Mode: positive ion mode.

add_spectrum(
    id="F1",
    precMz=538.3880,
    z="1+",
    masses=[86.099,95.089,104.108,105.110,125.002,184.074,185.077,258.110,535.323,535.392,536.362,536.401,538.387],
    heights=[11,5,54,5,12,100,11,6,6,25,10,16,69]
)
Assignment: Lipid: LPC 19:0 (C27H56NO7P, [M+H]+). Branching and the place of the chain on the backbone are not determined. tR 7.3 min.
Assigned peaks: m/z 104.108 C5H14NO+; m/z 184.074 C5H15NO4P+; m/z 538.387 precursor

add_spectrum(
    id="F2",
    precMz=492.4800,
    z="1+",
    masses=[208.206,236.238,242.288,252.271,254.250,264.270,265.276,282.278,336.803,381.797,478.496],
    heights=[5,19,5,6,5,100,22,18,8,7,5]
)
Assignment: Fragments are those of a ceramide. Mass fits Cer 18:1;O2/14:0, C32H63NO3, as [M+H-H2O]+. tR 10.8 min.
Assigned peaks: m/z 208.206 C14H26N+; m/z 236.238 C16H30N+; m/z 252.271 C17H34N+; m/z 254.250 C16H32NO+; m/z 264.270 C18H34N+

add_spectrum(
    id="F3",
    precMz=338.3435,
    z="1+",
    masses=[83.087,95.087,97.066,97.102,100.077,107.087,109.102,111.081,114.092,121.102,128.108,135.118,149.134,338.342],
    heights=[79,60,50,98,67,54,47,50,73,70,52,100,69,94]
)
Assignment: Ion formula C22H44NO+; adduct and structure open. Likely class: Fatty Acyls. tR 9.8 min.
Assigned peaks: m/z 83.087 C6H11+; m/z 95.087 C7H11+; m/z 97.066 C6H9O+; m/z 97.102 C7H13+; m/z 107.087 C8H11+; m/z 109.102 C8H13+; m/z 111.081 C7H11O+; m/z 114.092 C6H12NO+; m/z 121.102 C9H13+; m/z 128.108 C7H14NO+; m/z 135.118 C10H15+; m/z 149.134 C11H17+; m/z 338.342 precursor

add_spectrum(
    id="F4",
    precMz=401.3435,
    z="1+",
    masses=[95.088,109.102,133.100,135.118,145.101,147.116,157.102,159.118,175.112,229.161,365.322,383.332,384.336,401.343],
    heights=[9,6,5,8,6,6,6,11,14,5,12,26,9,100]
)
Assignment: Likely formula C27H44O2 ([M+H]+, ion C27H45O2+). Likely class: Steroids and steroid derivatives. tR 9.5 min.
Structure candidates for C27H44O2 [M+H]+, most likely first: 7-Oxocholesterol, CC(C)CCCC(C)C1CCC2C3C(=O)C=C4CC(O)CCC4(C)C3CCC12C: 0.30; CC(C)CCCC(C)C1CCC2C3C(C=O)=C4CC(O)CCC4(C)C3CCC12C: 0.05; alfacalcidol, C=C1C(=CC=C2CCCC3(C)C2CCC3C(C)CCCC(C)C)CC(O)CC1O: 0.05; something else: 0.60
Assigned peaks: m/z 109.102 C8H13+; m/z 135.118 C10H15+; m/z 145.101 C11H13+; m/z 157.102 C12H13+; m/z 159.118 C12H15+; m/z 175.112 C12H15O+; m/z 229.161 C16H21O+; m/z 365.322 C27H41+; m/z 383.332 C27H43O+; m/z 401.343 precursor

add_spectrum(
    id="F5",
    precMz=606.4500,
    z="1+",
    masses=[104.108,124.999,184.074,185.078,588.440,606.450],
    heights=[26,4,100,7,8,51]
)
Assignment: [M+H]+ of LPC 24:1, C32H64NO7P (rule-based lipid annotation). tR 9.1 min.
Assigned peaks: m/z 104.108 C5H14NO+; m/z 184.074 C5H15NO4P+; m/z 588.440 C32H63NO6P+; m/z 606.450 precursor

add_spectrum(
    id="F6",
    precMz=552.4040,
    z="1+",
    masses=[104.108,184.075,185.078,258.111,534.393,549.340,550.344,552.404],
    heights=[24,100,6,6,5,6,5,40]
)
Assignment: Level 3: LPC 20:0 | C28H58NO7P | [M+H]+. tR 7.8 min.
Assigned peaks: m/z 104.108 C5H14NO+; m/z 184.075 C5H15NO4P+; m/z 258.111 C8H21NO6P+; m/z 534.393 C28H57NO6P+; m/z 552.404 precursor

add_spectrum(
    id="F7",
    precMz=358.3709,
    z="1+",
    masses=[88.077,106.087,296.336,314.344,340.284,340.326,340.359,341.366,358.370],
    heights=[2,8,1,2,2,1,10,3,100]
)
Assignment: Ion formula C22H48NO2+; adduct and structure open. tR 7.7 min.
Assigned peaks: m/z 314.344 C20H44NO+; m/z 340.359 C22H46NO+; m/z 358.370 precursor

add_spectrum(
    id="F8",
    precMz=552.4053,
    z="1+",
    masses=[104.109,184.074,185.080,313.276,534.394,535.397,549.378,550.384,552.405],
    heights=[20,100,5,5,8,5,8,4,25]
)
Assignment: lysophosphatidylcholine; LPC 20:0; C28H58NO7P; [M+H]+. tR 8.3 min.
Assigned peaks: m/z 104.109 C5H14NO+; m/z 184.074 C5H15NO4P+; m/z 313.276 C19H37O3+; m/z 534.394 C28H57NO6P+; m/z 552.405 precursor

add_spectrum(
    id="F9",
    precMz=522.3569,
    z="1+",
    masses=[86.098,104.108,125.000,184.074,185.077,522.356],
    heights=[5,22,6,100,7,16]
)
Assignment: LPC 18:1, C26H52NO7P, [M+H]+; lysophosphatidylcholine by its class-specific fragments. tR 7.2 min.
Assigned peaks: m/z 86.098 C5H12N+; m/z 104.108 C5H14NO+; m/z 125.000 C2H6O4P+; m/z 184.074 C5H15NO4P+; m/z 522.356 precursor

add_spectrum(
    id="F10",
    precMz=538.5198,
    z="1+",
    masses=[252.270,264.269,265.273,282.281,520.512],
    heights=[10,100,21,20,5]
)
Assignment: [M+H]+ of Cer 18:1;O2/16:0, C34H67NO3 (rule-based lipid annotation). tR 11.4 min.
Assigned peaks: m/z 252.270 C17H34N+; m/z 264.269 C18H34N+; m/z 282.281 C18H36NO+; m/z 520.512 C34H66NO2+

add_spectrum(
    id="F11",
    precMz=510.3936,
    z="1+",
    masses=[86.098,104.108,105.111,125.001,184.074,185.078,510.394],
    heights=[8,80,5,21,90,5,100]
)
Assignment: LPC O-18:0, C26H56NO6P, [M+H]+ (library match). tR 7.8 min.
Assigned peaks: m/z 104.108 C5H14NO+; m/z 125.001 C2H6O4P+; m/z 184.074 C5H15NO4P+; m/z 510.394 precursor

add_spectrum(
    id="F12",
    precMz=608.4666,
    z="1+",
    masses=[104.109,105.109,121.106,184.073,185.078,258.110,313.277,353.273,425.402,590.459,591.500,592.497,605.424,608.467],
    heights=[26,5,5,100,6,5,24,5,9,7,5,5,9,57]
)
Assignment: Level 3: C32H66NO7P | [M+H]+ | LPC 24:0 or isomer. tR 10.1 min.
Assigned peaks: m/z 184.073 C9H12O4+•; m/z 425.402 C27H53O3+; m/z 590.459 C32H65NO6P+; m/z 608.467 precursor

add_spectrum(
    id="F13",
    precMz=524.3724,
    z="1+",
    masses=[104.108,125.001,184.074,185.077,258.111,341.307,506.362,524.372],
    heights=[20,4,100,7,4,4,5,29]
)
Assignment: Fragments are those of a lysophosphatidylcholine. Mass fits LPC 18:0, C26H54NO7P, as [M+H]+. tR 7.6 min.
Assigned peaks: m/z 104.108 C5H14NO+; m/z 125.001 C2H6O4P+; m/z 184.074 C5H15NO4P+; m/z 258.111 C8H21NO6P+; m/z 341.307 C21H41O3+; m/z 506.362 C26H53NO6P+; m/z 524.372 precursor

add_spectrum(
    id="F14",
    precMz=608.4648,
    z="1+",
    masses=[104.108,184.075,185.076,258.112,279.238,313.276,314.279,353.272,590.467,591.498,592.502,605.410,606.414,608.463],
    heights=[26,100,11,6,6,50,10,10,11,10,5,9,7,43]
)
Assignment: Lipid: LPC 24:0 (C32H66NO7P, [M+H]+). tR 10.1 min.
Assigned peaks: m/z 104.108 C5H14NO+; m/z 184.075 C5H15NO4P+; m/z 258.112 C8H21NO6P+; m/z 313.276 C19H37O3+; m/z 608.463 precursor

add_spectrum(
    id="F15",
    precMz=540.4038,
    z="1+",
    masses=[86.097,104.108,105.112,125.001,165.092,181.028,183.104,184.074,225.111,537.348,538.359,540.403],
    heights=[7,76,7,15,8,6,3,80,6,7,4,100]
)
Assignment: Likely formula C27H58NO7P ([M+H]+, ion C27H59NO7P+). Likely class: Glycerophospholipids. tR 7.6 min.
Structure candidates for C27H58NO7P [M+H]+, most likely first: CCCCCCCCCCCCCCCCC(COCC(O)COP(=O)([O-])OCC[N+](C)(C)C)OC (in silico): 0.12; CCCCCCCCCCCCCCCCCC(O)COCC(O)COP(=O)([O-])OCC[N+](C)(C)C (in silico): 0.04; something else: 0.84
Assigned peaks: m/z 86.097 C5H12N+; m/z 104.108 C5H14NO+; m/z 125.001 C2H6O4P+; m/z 165.092 C10H13O2+; m/z 181.028 C5H10O5P+; m/z 183.104 C10H15O3+; m/z 184.074 C5H15NO4P+; m/z 540.403 precursor

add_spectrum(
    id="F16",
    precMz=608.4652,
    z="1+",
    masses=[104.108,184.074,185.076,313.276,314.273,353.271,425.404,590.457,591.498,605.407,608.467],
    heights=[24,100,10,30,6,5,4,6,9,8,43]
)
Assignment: Lipid: LPC 24:0 (C32H66NO7P, [M+H]+). Branching and the place of the chain on the backbone are not determined. tR 10.1 min.
Assigned peaks: m/z 104.108 C5H14NO+; m/z 184.074 C5H15NO4P+; m/z 313.276 C19H37O3+; m/z 590.457 C32H65NO6P+; m/z 608.467 precursor

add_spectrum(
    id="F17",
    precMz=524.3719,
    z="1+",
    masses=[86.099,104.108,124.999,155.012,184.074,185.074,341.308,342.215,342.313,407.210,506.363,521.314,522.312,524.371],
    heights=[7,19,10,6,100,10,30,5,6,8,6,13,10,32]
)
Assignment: LPC 18:0, C26H54NO7P, [M+H]+; lysophosphatidylcholine by its class-specific fragments. tR 7.6 min.
Assigned peaks: m/z 104.108 C5H14NO+; m/z 155.012 C3H8O5P+; m/z 184.074 C5H15NO4P+; m/z 341.308 C21H41O3+; m/z 506.363 C26H53NO6P+; m/z 524.371 precursor

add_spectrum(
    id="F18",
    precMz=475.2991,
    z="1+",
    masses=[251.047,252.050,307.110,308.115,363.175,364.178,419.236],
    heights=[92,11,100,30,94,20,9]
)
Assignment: Likely formula C28H43O4P ([M+H]+, ion C28H44O4P+). tR 8.3 min.
Structure candidates for C28H43O4P [M+H]+, most likely first: bis(2,4-ditert-butylphenyl) hydrogen phosphate, CC(C)(C)c1ccc(OP(=O)(O)Oc2ccc(C(C)(C)C)cc2C(C)(C)C)c(C(C)(C)C)c1: 0.30; bis(2,6-ditert-butylphenyl) hydrogen phosphate, CC(C)(C)c1cccc(C(C)(C)C)c1OP(=O)(O)Oc1c(C(C)(C)C)cccc1C(C)(C)C: 0.07; CC(C)(C)CC(C)(C)c1ccc(OP(=O)(O)Oc2ccc(C(C)(C)CC(C)(C)C)cc2)cc1: 0.04; bis(3,5-ditert-butylphenyl) hydrogen phosphate, CC(C)(C)c1cc(OP(=O)(O)Oc2cc(C(C)(C)C)cc(C(C)(C)C)c2)cc(C(C)(C)C)c1: 0.03; something else: 0.56
Assigned peaks: m/z 251.047 C12H12O4P+; m/z 307.110 C16H20O4P+; m/z 363.175 C20H28O4P+; m/z 419.236 C24H36O4P+

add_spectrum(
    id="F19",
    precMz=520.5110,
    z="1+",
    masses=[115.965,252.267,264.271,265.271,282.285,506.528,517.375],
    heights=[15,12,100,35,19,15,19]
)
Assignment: ceramide; Cer 18:1;O2/16:0; C34H67NO3; [M+H-H2O]+. tR 11.4 min.
Assigned peaks: m/z 264.271 C18H34N+

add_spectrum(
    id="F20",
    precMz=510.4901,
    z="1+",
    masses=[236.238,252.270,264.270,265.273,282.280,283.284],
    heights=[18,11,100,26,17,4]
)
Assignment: ceramide; Cer 18:1;O2/14:0; C32H63NO3; [M+H]+. tR 10.8 min.
Assigned peaks: m/z 236.238 C16H30N+; m/z 252.270 C17H34N+; m/z 264.270 C18H34N+; m/z 282.280 C18H36NO+

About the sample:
Source given for the study: food metagenome
Mass spectrometer: maXis
Sample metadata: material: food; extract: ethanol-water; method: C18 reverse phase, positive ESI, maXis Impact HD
Title: GFOP - Food - Plate1-26;28
Tags: Food, Global FoodOmics, GFOP, Beverage
